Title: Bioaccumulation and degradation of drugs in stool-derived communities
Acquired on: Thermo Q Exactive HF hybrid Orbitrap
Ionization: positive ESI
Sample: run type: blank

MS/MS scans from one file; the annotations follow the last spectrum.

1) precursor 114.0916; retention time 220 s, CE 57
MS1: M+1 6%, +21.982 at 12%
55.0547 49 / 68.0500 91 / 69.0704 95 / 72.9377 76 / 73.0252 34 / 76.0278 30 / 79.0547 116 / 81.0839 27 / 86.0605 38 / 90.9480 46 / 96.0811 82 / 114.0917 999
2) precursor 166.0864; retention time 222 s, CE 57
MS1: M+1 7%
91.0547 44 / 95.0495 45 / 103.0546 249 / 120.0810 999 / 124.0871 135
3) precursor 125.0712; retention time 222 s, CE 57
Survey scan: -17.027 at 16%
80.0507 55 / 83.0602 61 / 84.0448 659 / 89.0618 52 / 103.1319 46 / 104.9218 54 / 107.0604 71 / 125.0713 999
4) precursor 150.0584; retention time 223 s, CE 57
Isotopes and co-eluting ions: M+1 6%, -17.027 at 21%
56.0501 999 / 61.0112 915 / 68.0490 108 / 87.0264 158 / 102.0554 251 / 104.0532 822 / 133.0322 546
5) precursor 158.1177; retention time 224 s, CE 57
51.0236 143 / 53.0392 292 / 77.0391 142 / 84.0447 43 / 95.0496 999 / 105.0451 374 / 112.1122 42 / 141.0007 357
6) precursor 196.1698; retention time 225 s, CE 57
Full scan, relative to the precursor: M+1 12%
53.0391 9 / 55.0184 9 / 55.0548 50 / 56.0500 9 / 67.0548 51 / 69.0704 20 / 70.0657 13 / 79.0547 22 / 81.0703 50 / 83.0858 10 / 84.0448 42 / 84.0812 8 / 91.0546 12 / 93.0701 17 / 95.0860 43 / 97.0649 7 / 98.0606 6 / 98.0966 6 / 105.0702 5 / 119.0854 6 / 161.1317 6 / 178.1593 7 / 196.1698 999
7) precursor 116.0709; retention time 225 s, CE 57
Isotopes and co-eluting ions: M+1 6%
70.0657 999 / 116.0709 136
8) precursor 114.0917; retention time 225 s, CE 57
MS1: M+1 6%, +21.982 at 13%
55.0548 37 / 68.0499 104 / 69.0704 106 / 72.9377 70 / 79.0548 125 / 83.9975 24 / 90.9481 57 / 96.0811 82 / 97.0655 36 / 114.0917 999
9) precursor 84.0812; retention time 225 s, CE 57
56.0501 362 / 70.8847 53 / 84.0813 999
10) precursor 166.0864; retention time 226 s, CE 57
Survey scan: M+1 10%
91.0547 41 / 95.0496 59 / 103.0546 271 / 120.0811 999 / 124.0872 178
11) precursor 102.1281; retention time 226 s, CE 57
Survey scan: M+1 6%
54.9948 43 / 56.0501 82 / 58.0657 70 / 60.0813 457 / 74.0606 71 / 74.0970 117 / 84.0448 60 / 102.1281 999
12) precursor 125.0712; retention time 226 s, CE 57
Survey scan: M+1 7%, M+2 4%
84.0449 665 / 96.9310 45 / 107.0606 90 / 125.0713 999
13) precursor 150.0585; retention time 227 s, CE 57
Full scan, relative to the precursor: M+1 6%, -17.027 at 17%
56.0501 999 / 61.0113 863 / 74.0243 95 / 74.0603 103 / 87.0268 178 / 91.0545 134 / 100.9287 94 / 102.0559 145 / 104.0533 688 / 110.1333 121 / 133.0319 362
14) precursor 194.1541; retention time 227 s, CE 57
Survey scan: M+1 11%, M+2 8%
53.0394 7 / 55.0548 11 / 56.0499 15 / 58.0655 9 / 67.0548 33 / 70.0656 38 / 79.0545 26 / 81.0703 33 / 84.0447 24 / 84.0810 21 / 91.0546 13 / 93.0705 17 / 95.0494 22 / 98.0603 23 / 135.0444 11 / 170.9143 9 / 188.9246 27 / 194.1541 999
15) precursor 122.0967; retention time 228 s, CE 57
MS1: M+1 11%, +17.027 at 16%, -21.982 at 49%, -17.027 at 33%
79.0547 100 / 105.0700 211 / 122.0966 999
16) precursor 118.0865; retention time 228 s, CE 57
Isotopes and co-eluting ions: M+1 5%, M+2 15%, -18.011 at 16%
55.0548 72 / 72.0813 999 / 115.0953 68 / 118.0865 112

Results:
1 (114.0916): Main product ions: 96.0811 C6H10N+, 79.0547 C6H7+, 69.0704 C5H9+, 68.0500 C4H6N+. Ion formula C6H12NO+; adduct and structure open. (p = 1.00)
2 (166.0864): Level 2: Phenylalanine | C9H11NO2 | [M+H]+ | NC(Cc1ccccc1)C(=O)O. (Organic acids and derivatives / Carboxylic acids and derivatives)
3 (125.0712): Ion formula C6H9N2O+; adduct and structure open.
4 (150.0584): Neutral formula C5H11NO2S ([M+H]+); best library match Methionine, SMILES CSCCC(N)C(=O)O. Compound class: Carboxylic acids and derivatives.
5 (158.1177): Ion formula C8H16NO2+; adduct and structure open.
6 (196.1698): Likely formula C12H21NO ([M+H]+, ion C12H22NO+). (p = 0.74).
Chance of each structure for C12H21NO [M+H]+: 5-[(E)-oct-1-enyl]pyrrolidin-2-one, CCCCCCC=CC1CCC(=O)N1 0.16 | other 0.84
7 (116.0709): Ion formula C5H10NO2+; adduct and structure open. Class: Carboxylic acids and derivatives.
Chance of each structure for C5H9NO2 [M+H]+: Proline, O=C(O)C1CCCN1 0.36 | other 0.64
8 (114.0917): Peaks explained: 79.0548 C6H7+, 69.0704 C5H9+, 68.0499 C4H6N+. Ion formula C6H12NO+; adduct and structure open. (p = 1.00)
9 (84.0812): Ion formula C5H10N+; adduct and structure open.
Chance of each structure for C5H9N [M+H]+: Pentanenitrile, CCCCC#N 0.13 | 2-Methylbutyronitrile, CCC(C)C#N 0.06 | other 0.81
10 (166.0864): Level 2: Phenylalanine | C9H11NO2 | [M+H]+ | NC(Cc1ccccc1)C(=O)O. Class: Carboxylic acids and derivatives.
11 (102.1281): Ion formula C6H16N+; adduct and structure open. Class: Organonitrogen compounds.
12 (125.0712): Fragment formulas: 107.0606 C6H7N2+, 84.0449 C4H6NO+. Ion formula C6H9N2O+; adduct and structure open. (p = 0.98)
13 (150.0585): The precursor loses CH2O2 (formic acid (or H2O + CO)) to 104.0533. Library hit: Methionine; C5H11NO2S; [M+H]+; C(CC(N)C(=O)O)SC. Compound class: Carboxylic acids and derivatives.
14 (194.1541): Peaks explained: 81.0703 C6H9+, 79.0545 C6H7+, 70.0656 C4H8N+, 67.0548 C5H7+. Likely formula C12H19NO ([M+H]+, ion C12H20NO+). (p = 0.83).
Chance of each structure for C12H19NO [M+H]+: 1-azatricyclo[7.3.1.05,13]tridecan-2-one, O=C1CCC2CCCC3CCCN1C32 0.15 | 4-methyl-9-azatricyclo[7.3.0.03,5]dodecan-8-one, CC1C2CCC(=O)N3CCCC3CC12 0.06 | C=CCC1CCCC(=O)N2CCCC12 0.05 | other 0.74
15 (122.0967): Fragments: 105.0700 C8H9+, 79.0547 C6H7+. Ion formula C8H12N+; adduct and structure open. (p = 1.00)
16 (118.0865): Ion formula C5H12NO2+; adduct and structure open. Class: Carboxylic acids and derivatives.
